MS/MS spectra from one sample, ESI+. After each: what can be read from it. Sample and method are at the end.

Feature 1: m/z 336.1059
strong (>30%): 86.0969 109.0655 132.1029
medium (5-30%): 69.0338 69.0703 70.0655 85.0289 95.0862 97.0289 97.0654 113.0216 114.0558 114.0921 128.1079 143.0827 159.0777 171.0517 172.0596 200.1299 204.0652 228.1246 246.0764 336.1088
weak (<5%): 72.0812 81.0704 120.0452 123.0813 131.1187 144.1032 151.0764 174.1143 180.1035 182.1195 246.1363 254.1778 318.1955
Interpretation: Ion C14H19NNaO7+, likely [M+Na]+ of C14H19NO7; structure open. Likely class: Carboxylic acids and derivatives. This ion alone may not settle the call. Eluted at 1.2 min.

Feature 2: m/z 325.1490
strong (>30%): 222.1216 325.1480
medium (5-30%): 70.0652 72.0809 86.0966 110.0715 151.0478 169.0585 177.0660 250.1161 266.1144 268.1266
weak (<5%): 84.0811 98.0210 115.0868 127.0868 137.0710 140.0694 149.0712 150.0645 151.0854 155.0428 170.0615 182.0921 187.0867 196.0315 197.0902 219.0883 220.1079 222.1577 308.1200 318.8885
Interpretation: Ion C12H22N4NaO5+, likely [M+Na]+ of C12H22N4O5; structure open. Eluted at 1.2 min.

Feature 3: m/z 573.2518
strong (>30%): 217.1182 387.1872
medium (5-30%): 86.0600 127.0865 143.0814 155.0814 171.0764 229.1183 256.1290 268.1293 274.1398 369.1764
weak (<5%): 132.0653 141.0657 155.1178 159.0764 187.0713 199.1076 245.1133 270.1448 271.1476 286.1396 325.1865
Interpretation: Ion C23H37N6O11+, likely [M+H]+ of C23H36N6O11; structure open. Likely class: Carboxylic acids and derivatives. Eluted at 1.2 min.
Structure candidates for C23H36N6O11 [M+H]+, most likely first: CC(O)C(NC(=O)C1CCCN1C(=O)CNC(=O)C1CC(O)CN1C(=O)C(CCC(=O)O)NC(=O)CN)C(=O)O (in silico) 0.17; none of these 0.83

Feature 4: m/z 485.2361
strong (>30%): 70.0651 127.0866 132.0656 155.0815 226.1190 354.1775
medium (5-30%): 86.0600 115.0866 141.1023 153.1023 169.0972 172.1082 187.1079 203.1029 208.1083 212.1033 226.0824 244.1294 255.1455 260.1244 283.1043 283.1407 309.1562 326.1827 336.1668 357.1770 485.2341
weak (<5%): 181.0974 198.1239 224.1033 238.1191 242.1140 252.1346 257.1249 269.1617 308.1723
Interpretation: Main product ions: 127.0866 C6H11N2O+, 70.0651 C4H8N+. Ion C20H33N6O8+, likely [M+H]+ of C20H32N6O8; structure open. Eluted at 1.2 min.

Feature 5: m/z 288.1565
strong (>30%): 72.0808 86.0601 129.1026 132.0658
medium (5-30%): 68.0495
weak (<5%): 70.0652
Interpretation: Ion C12H22N3O5+, likely [M+H]+ of C12H21N3O5; structure open. Eluted at 1.2 min.
Structure candidates for C12H21N3O5 [M+H]+, most likely first: CC(C)C(NC(=O)CN)C(=O)N1CC(O)CC1C(=O)O 0.14; none of these 0.86

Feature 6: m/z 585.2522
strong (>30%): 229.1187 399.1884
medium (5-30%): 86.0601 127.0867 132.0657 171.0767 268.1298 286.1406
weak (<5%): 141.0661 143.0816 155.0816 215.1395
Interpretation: Ion C24H37N6O11+, likely [M+H]+ of C24H36N6O11; structure open. Eluted at 1.2 min.
Structure candidates for C24H36N6O11 [M+H]+, most likely first: NCC(=O)NC(CCC(=O)O)C(=O)N1CC(O)CC1C(=O)NCC(=O)N1CCCC1C(=O)N1CC(O)CC1C(=O)O (in silico) 0.13; none of these 0.87

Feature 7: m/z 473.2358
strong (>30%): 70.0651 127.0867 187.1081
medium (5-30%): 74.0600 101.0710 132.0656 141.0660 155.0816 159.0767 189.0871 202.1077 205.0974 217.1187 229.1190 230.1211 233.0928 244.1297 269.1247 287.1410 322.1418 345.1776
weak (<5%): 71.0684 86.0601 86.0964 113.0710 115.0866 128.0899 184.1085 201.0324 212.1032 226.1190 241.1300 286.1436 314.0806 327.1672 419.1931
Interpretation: Fragments: 269.1247 C11H17N4O4+, 244.1297 C10H18N3O4+, 187.1081 C8H15N2O3+, 155.0816 C7H11N2O2+, 127.0867 C6H11N2O+, 70.0651 C4H8N+. Ion C19H33N6O8+, likely [M+H]+ of C19H32N6O8; structure open. Eluted at 1.2 min.

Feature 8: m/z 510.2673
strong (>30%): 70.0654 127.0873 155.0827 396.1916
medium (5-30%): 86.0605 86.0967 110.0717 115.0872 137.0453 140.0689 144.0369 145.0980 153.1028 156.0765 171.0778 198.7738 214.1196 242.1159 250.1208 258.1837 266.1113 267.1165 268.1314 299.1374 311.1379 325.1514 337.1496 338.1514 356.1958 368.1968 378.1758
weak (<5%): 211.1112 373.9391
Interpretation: Fragments: 242.1159 C11H12N7+, 127.0873 C6H11N2O+, 110.0717 C5H8N3+, 70.0654 C4H8N+. Ion C22H36N7O7+, likely [M+H]+ of C22H35N7O7; structure open. Eluted at 1.2 min.

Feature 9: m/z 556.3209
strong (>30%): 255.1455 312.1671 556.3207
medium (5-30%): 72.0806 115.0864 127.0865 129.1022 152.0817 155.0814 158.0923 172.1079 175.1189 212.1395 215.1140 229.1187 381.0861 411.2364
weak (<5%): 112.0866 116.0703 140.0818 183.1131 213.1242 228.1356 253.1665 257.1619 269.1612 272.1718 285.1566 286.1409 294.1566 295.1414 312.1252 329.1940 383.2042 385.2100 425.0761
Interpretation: Ion C23H42N9O7+, likely [M+H]+ of C23H41N9O7; structure open. Likely class: Polypeptides. Eluted at 1.2 min.

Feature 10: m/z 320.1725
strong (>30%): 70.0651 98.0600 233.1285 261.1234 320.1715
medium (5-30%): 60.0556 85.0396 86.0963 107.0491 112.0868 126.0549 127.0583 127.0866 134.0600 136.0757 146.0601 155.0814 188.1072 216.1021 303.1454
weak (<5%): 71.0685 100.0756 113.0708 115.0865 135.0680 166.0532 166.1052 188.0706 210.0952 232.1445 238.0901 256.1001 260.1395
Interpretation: Ion C15H22N5O3+, likely [M+H]+ of C15H21N5O3; structure open. Eluted at 1.2 min.
Structure candidates for C15H21N5O3 [M+H]+, most likely first: N=C(N)NCCCC1NC(=O)C(Cc2ccc(O)cc2)NC1=O 0.50; none of these 0.50

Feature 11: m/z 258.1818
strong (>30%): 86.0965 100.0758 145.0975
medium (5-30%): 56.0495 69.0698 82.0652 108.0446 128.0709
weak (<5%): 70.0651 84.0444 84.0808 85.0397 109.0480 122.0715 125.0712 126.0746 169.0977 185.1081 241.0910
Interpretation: Ion C12H24N3O3+, likely [M+H]+ of C12H23N3O3; structure open. Likely class: Carboxylic acids and derivatives. Eluted at 1.2 min.

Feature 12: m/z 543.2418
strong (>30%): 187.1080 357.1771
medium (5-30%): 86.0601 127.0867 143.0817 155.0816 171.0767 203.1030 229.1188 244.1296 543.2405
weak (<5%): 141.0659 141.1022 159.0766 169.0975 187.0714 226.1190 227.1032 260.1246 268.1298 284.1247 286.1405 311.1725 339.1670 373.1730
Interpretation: Ion C22H35N6O10+, likely [M+H]+ of C22H34N6O10; structure open. Eluted at 1.2 min.

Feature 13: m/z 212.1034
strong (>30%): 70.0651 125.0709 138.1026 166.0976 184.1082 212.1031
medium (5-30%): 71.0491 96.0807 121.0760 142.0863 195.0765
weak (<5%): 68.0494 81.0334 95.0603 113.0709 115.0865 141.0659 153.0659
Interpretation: Ion formula C9H14N3O3+; adduct and structure open. Eluted at 1.3 min.

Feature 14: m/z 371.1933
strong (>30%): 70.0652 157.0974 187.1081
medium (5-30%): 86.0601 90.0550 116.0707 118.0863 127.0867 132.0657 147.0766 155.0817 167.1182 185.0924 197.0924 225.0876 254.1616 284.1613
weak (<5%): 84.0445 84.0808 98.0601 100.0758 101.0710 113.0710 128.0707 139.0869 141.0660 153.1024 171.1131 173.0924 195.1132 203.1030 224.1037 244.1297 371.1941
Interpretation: Ion C16H27N4O6+, likely [M+H]+ of C16H26N4O6; structure open. Eluted at 1.3 min.

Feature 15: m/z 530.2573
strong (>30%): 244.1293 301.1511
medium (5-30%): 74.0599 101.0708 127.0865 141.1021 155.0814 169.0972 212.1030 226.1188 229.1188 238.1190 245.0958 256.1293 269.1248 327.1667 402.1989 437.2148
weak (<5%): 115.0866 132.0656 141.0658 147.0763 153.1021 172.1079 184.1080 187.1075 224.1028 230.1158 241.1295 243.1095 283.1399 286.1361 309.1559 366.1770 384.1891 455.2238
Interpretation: Ion C21H36N7O9+, likely [M+H]+ of C21H35N7O9; structure open. Eluted at 1.3 min.

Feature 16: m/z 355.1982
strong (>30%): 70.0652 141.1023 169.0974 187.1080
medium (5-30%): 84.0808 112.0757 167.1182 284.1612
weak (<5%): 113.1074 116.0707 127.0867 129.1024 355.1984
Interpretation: Peaks explained: 187.1080 C8H15N2O3+, 141.1023 C7H13N2O+, 70.0652 C4H8N+. Ion C16H27N4O5+, likely [M+H]+ of C16H26N4O5; structure open. Likely class: Polypeptides. Eluted at 1.3 min.
Structure candidates for C16H26N4O5 [M+H]+, most likely first: CC(N)C(=O)N1CCCC1C(=O)N1CCCC1C(=O)NC(C)C(=O)O (in silico) 0.21; none of these 0.79

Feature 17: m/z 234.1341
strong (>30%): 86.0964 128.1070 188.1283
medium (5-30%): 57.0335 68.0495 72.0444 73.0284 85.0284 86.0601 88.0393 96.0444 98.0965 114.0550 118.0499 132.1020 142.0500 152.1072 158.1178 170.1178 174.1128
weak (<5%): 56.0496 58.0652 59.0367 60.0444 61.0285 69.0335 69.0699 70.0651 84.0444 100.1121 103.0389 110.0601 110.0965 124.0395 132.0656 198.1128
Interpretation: Ion C10H20NO5+, likely [M+H]+ of C10H19NO5; structure open. Eluted at 1.3 min.
Structure candidates for C10H19NO5 [M+H]+, most likely first: CC(C)CC(NCC(O)CC(=O)O)C(=O)O (in silico) 0.16; CC(C)CC(NCCC(O)C(=O)O)C(=O)O 0.11; none of these 0.73

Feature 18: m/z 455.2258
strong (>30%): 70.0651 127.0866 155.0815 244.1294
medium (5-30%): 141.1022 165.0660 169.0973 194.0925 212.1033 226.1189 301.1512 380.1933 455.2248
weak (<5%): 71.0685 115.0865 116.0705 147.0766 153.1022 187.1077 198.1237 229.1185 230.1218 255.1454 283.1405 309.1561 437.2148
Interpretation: Ion C19H31N6O7+, likely [M+H]+ of C19H30N6O7; structure open. Eluted at 1.4 min.
Structure candidates for C19H30N6O7 [M+H]+, most likely first: CC(NC(=O)C1CCCN1C(=O)CNC(=O)C1CCCN1C(=O)CN)C(=O)NCC(=O)O (in silico) 0.19; none of these 0.81

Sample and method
Species: Burkholderia
MS platform: Orbitrap ID-X
Study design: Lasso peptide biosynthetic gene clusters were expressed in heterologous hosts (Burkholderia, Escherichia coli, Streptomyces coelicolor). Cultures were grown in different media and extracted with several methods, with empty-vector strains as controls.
Medium: 2S4G
Extract: butanol
Method: Orbitrap ID-X LC-MS/MS
Project: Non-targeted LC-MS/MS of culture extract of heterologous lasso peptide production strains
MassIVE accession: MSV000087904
